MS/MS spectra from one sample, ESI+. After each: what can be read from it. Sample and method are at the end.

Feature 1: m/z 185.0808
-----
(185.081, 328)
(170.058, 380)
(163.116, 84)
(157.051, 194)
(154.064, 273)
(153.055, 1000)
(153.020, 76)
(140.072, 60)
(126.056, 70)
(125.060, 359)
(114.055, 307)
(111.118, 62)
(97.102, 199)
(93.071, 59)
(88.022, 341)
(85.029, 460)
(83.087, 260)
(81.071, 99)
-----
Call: Ion C9H13O4+, likely [M+H]+ of C9H12O4; structure open. Likely class: Phenols. Confidence 0.94. RT 0.3 min.
Peak formulas, by exact mass: 185.081: C9H13O4+ (precursor) | 170.058: C8H10O4+• | 153.055: C8H9O3+ (loss of CH4O) | 125.060: C7H9O2+ (loss of C2H4O2) | 93.071: C7H9+ (loss of C2H4O4) | 85.029: C4H5O2+ | 81.071: C6H9+

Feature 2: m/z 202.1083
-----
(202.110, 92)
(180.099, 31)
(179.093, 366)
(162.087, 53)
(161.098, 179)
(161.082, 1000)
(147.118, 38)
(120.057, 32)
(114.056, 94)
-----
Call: The ion is C10H12N5+. Confidence 0.99. RT 0.3 min.
Peak formulas, by exact mass: 202.110: C10H12N5+ (precursor) | 161.082: C8H9N4+ (loss of C2H3N)

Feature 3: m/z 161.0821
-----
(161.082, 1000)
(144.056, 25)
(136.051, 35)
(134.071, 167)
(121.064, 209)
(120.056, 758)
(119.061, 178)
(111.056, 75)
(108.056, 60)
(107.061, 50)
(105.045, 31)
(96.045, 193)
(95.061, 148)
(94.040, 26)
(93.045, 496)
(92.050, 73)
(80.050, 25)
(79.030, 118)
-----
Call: The ion is C8H9N4+. Confidence 1.00. RT 0.4 min.
Peak formulas, by exact mass: 161.082: C8H9N4+ (precursor) | 134.071: C7H8N3+ (loss of HCN) | 121.064: C6H7N3+• | 120.056: C6H6N3+ (loss of C2H3N) | 119.061: C7H7N2+ (loss of CH2N2) | 108.056: C5H6N3+ (loss of C3H3N) | 107.061: C6H7N2+ (loss of C2H2N2) | 105.045: C6H5N2+ (loss of C2H4N2) | 95.061: C5H7N2+ (loss of C3H2N2) | 93.045: C5H5N2+ (loss of C3H4N2) | 92.050: C6H6N+ (loss of C2H3N3) | 79.030: C4H3N2+ (loss of C4H6N2)

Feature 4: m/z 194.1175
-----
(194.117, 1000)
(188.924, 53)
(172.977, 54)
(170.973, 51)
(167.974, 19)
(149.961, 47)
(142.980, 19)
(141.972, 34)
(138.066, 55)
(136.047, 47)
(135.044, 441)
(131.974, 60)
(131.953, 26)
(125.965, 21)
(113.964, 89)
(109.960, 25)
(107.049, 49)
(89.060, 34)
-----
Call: The ion is C11H16NO2+. Confidence 0.99. RT 0.7 min.
Peak formulas, by exact mass: 194.117: C11H16NO2+ (precursor) | 135.044: C8H7O2+ (loss of C3H9N) | 107.049: C7H7O+ (loss of C4H9NO)

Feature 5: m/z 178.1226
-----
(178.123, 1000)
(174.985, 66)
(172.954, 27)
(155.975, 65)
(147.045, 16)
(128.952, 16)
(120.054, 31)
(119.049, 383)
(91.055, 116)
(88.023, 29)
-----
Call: The ion is C11H16NO+. Confidence 1.00. RT 2.3 min.
Peak formulas, by exact mass: 178.123: C11H16NO+ (precursor) | 119.049: C8H7O+ (loss of C3H9N) | 91.055: C7H7+ (loss of C4H9NO)

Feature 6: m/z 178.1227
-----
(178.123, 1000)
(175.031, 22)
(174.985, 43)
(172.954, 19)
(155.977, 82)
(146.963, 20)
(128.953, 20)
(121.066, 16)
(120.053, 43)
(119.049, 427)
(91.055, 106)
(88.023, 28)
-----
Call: The ion is C11H16NO+. Confidence 1.00. RT 2.9 min.
Peak formulas, by exact mass: 178.123: C11H16NO+ (precursor) | 119.049: C8H7O+ (loss of C3H9N) | 91.055: C7H7+ (loss of C4H9NO)

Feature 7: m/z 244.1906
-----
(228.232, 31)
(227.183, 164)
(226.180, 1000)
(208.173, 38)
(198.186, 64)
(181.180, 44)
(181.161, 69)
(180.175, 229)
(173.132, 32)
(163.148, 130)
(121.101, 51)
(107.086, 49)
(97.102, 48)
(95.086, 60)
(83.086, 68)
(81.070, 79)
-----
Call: Ion C13H26NO3+, likely [M+H]+ of C13H25NO3; structure open. Likely class: Fatty Acyls. Confidence 0.97. RT 3.8 min.
Peak formulas, by exact mass: 226.180: C13H24NO2+ (loss of H2O) | 198.186: C12H24NO+ (loss of CH2O2) | 180.175: C12H22N+ (loss of CH2O2 + H2O) | 163.148: C12H19+ (loss of CH7NO3) | 121.101: C9H13+ | 107.086: C8H11+ | 97.102: C7H13+ | 95.086: C7H11+ | 83.086: C6H11+ | 81.070: C6H9+
Structure candidates for C13H25NO3 [M+H]+, most likely first: 13-amino-13-oxotridecanoic acid, NC(=O)CCCCCCCCCCCC(=O)O (in silico) 0.21 | other 0.79

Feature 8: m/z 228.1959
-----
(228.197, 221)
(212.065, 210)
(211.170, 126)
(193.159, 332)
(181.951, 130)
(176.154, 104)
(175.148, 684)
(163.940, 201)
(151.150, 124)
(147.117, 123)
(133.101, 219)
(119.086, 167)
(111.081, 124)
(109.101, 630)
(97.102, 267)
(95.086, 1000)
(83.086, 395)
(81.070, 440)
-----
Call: The ion is C13H26NO2+. Likely class: Fatty Acyls. Confidence 1.00. RT 4.1 min.
Peak formulas, by exact mass: 228.197: C13H26NO2+ (precursor) | 211.170: C13H23O2+ (loss of NH3) | 193.159: C13H21O+ (loss of H2O + NH3) | 175.148: C13H19+ (loss of 2 H2O + NH3) | 147.117: C11H15+ (loss of C2H11NO2) | 133.101: C10H13+ (loss of C3H13NO2) | 119.086: C9H11+ | 111.081: C7H11O+ | 109.101: C8H13+ | 97.102: C7H13+ | 95.086: C7H11+ | 83.086: C6H11+ | 81.070: C6H9+

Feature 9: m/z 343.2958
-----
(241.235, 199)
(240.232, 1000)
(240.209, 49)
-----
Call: The ion is C19H39N2O3+. Likely class: Carboxylic acids and derivatives. Confidence 1.00. RT 4.3 min.
Peak formulas, by exact mass: 240.232: C15H30NO+

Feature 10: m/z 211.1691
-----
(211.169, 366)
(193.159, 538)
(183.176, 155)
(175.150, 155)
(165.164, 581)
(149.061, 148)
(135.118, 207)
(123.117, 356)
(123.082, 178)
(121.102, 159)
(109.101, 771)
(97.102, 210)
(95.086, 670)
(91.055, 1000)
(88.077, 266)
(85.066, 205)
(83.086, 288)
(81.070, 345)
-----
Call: The ion is C13H23O2+. Confidence 1.00. RT 5.0 min.
Peak formulas, by exact mass: 211.169: C13H23O2+ (precursor) | 193.159: C13H21O+ (loss of H2O) | 165.164: C12H21+ (loss of CH2O2) | 123.117: C9H15+ (loss of C4H8O2) | 121.102: C9H13+ (loss of C4H10O2) | 109.101: C8H13+ | 95.086: C7H11+ | 91.055: C7H7+ | 83.086: C6H11+ | 81.070: C6H9+
Structure candidates for C13H22O2 [M+H]+, most likely first: 4-dec-9-enyloxetan-2-one, C=CCCCCCCCCC1CC(=O)O1 0.04 | 2-hexyl-2,5-dimethyl-3H-pyran-6-one, CCCCCCC1(C)CC=C(C)C(=O)O1 0.04 | other 0.92

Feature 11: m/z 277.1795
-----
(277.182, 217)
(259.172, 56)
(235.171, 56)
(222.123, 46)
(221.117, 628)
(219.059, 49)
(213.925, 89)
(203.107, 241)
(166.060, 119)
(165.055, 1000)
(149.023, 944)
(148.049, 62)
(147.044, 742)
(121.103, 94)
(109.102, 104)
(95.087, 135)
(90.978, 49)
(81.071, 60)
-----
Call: Ion C17H25O3+, likely [M+H]+ of C17H24O3; structure open. Likely class: Cinnamic acids and derivatives. Confidence 0.97. RT 5.1 min.
Peak formulas, by exact mass: 277.182: C17H25O3+ (precursor) | 221.117: C13H17O3+ (loss of C4H8) | 203.107: C13H15O2+ (loss of C4H10O) | 165.055: C9H9O3+ | 149.023: C8H5O3+ | 147.044: C9H7O2+ | 81.071: C6H9+
Structure candidates for C17H24O3 [M+H]+, most likely first: 3,5-Di-tert-butyl-4-hydroxycinnamic acid, (E)-, CC(C)(C)c1cc(C=CC(=O)O)cc(C(C)(C)C)c1O 0.48 | butyl 3-(4-butoxyphenyl)prop-2-enoate, CCCCOC(=O)C=Cc1ccc(OCCCC)cc1 0.03 | other 0.49

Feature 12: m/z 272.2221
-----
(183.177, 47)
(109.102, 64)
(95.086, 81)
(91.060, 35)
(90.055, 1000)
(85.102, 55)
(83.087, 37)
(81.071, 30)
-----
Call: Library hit: CCCCCCCCCCCC(=O)NC(C)C(=O)O; C15H29NO3; [M+H]+. The isomer N-Dodecanoyl-N-methylglycine fits about as well. RT 5.1 min.
Peak formulas, by exact mass: 109.102: C8H13+ | 95.086: C7H11+ | 90.055: C3H8NO2+ | 85.102: C6H13+

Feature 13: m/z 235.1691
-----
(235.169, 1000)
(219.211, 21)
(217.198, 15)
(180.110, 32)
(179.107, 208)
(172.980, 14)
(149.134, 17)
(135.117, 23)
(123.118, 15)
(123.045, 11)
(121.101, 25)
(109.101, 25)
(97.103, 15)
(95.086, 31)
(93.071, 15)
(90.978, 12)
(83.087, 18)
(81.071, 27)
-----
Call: The ion is C15H23O2+. Confidence 1.00. RT 5.3 min.
Peak formulas, by exact mass: 235.169: C15H23O2+ (precursor) | 179.107: C11H15O2+ (loss of C4H8) | 135.117: C10H15+ | 121.101: C9H13+ | 109.101: C8H13+ | 95.086: C7H11+ | 81.071: C6H9+

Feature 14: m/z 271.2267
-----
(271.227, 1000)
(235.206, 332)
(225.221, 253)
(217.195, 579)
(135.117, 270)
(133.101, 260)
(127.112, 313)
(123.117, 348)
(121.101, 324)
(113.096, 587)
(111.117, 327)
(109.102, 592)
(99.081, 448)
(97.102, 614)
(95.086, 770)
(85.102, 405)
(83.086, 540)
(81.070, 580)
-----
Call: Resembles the [M+H]+ spectrum of 12-Hydroxy lauric acid (O=C(O)CCCCCCCCCCCO, m/z 217.1798); the precursor differs by +C4H6. Likely C16H30O3, observed as [M+H]+. The formula is firmer than the structure. RT 5.3 min.
Peak formulas, by exact mass: 271.227: C16H31O3+ (precursor) | 235.206: C16H27O+ (loss of 2 H2O) | 217.195: C16H25+ (loss of 3 H2O) | 135.117: C10H15+ | 133.101: C10H13+ | 127.112: C8H15O+ | 123.117: C9H15+ | 121.101: C9H13+ | 113.096: C7H13O+ | 111.117: C8H15+ | 109.102: C8H13+ | 99.081: C6H11O+ | 97.102: C7H13+ | 95.086: C7H11+ | 85.102: C6H13+ | 83.086: C6H11+ | 81.070: C6H9+

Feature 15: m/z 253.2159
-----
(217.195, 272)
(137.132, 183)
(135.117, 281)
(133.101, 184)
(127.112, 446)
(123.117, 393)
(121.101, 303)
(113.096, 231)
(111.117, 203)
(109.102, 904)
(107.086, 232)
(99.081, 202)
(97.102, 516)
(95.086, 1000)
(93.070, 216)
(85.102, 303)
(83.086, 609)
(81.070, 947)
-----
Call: The ion is C16H29O2+. Likely class: Fatty Acyls. Confidence 1.00. RT 5.3 min.
Peak formulas, by exact mass: 217.195: C16H25+ (loss of 2 H2O) | 137.132: C10H17+ | 135.117: C10H15+ | 133.101: C10H13+ | 127.112: C8H15O+ | 123.117: C9H15+ | 121.101: C9H13+ | 113.096: C7H13O+ | 111.117: C8H15+ | 109.102: C8H13+ | 107.086: C8H11+ | 99.081: C6H11O+ | 97.102: C7H13+ | 95.086: C7H11+ | 93.070: C7H9+ | 85.102: C6H13+ | 83.086: C6H11+ | 81.070: C6H9+

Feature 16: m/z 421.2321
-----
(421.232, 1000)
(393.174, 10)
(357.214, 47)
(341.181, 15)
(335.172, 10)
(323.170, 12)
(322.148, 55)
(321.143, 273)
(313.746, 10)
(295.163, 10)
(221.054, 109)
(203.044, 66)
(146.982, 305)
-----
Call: Ion C18H39NaO7P+, likely [M+Na]+ of C18H39O7P; structure open. Likely class: Organic phosphoric acids and derivatives. Confidence 0.98. RT 5.3 min.
Peak formulas, by exact mass: 421.232: C18H39NaO7P+ (precursor) | 321.143: C12H27NaO6P+ | 221.054: C6H15NaO5P+ | 203.044: C6H13NaO4P+ | 146.982: C2H5NaO4P+
Structure candidates for C18H39O7P [M+Na]+, most likely first: Tri(butoxyethyl)phosphate, CCCCOCCOP(=O)(OCCOCCCC)OCCOCCCC 0.17 | other 0.83

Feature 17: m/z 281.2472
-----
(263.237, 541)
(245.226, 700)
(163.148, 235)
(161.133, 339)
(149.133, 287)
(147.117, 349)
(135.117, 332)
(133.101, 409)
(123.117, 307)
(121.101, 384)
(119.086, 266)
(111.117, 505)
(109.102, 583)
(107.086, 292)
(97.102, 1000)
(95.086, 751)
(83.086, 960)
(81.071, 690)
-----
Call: The ion is C18H33O2+. Likely class: Fatty Acyls. Confidence 1.00. RT 5.3 min.
Peak formulas, by exact mass: 263.237: C18H31O+ (loss of H2O) | 245.226: C18H29+ (loss of 2 H2O) | 163.148: C12H19+ | 149.133: C11H17+ | 147.117: C11H15+ | 135.117: C10H15+ | 133.101: C10H13+ | 123.117: C9H15+ | 121.101: C9H13+ | 119.086: C9H11+ | 111.117: C8H15+ | 109.102: C8H13+ | 107.086: C8H11+ | 97.102: C7H13+ | 95.086: C7H11+ | 83.086: C6H11+ | 81.071: C6H9+

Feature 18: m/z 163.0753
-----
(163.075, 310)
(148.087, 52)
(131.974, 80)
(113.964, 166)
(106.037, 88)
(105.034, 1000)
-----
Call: The ion is C10H11O2+. May be an in-source fragment. Confidence 0.99. RT 5.3 min.
Peak formulas, by exact mass: 163.075: C10H11O2+ (precursor) | 105.034: C7H5O+ (loss of C3H6O)

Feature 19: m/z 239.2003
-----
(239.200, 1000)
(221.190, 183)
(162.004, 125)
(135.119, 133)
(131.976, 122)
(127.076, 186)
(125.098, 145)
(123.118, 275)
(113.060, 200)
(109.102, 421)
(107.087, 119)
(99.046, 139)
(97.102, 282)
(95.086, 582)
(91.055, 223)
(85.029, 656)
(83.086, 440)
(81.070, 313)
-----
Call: The ion is C15H27O2+. Confidence 0.99. RT 5.4 min.
Peak formulas, by exact mass: 239.200: C15H27O2+ (precursor) | 221.190: C15H25O+ (loss of H2O) | 127.076: C7H11O2+ | 113.060: C6H9O2+ | 109.102: C8H13+ | 97.102: C7H13+ | 95.086: C7H11+ | 91.055: C7H7+ | 85.029: C4H5O2+ | 83.086: C6H11+ | 81.070: C6H9+

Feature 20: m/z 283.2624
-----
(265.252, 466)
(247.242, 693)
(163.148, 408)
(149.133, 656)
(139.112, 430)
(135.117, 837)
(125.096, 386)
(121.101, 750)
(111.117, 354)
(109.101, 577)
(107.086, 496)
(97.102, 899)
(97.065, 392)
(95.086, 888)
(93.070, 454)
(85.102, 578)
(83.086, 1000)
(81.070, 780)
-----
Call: The ion is C18H35O2+. Confidence 1.00. RT 5.4 min.
Peak formulas, by exact mass: 265.252: C18H33O+ (loss of H2O) | 247.242: C18H31+ (loss of 2 H2O) | 149.133: C11H17+ | 139.112: C9H15O+ | 135.117: C10H15+ | 125.096: C8H13O+ | 121.101: C9H13+ | 111.117: C8H15+ | 109.101: C8H13+ | 107.086: C8H11+ | 97.102: C7H13+ | 97.065: C6H9O+ | 95.086: C7H11+ | 93.070: C7H9+ | 85.102: C6H13+ | 83.086: C6H11+ | 81.070: C6H9+

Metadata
Listed for the study as a whole: Homo sapiens, environmental samples
Acquired on: Orbitrap (Q-Exactive)
Preparation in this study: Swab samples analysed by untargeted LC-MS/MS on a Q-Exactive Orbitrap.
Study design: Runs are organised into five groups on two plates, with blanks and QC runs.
Run details: material: swab
Accession: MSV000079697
